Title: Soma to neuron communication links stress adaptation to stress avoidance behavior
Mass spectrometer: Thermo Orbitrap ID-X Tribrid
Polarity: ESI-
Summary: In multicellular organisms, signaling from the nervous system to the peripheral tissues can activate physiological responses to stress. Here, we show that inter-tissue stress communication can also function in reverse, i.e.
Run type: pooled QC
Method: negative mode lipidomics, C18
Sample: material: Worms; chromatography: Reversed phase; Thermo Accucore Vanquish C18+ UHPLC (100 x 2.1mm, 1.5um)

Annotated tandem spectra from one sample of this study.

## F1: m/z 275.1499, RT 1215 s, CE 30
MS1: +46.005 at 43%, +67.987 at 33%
high [above 50% of base peak]: m/z 59.014 [C2H3O2-] 275.152 [C13H23O6- (precursor)] 143.072 [C7H11O3-]
mid [10-50%]: m/z 99.045 [C5H7O2-] 116.867 102.965
Best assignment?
The ion is C13H23O6-. Confidence 0.91.

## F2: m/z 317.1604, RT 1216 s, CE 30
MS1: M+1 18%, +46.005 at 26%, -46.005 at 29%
high [above 50% of base peak]: m/z 59.014 [C2H3O2-]
mid [10-50%]: m/z 317.162 [C15H25O7- (precursor)] 99.045 [C5H7O2-] 113.061 [C6H9O2-] 57.035 [C3H5O-] 151.863
Best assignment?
Tentative composition C15H25O7-. Confidence 0.64.

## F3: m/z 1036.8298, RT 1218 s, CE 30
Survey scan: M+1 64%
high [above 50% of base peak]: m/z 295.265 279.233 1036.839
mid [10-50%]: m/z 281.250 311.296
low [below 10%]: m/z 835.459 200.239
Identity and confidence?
Not annotated.
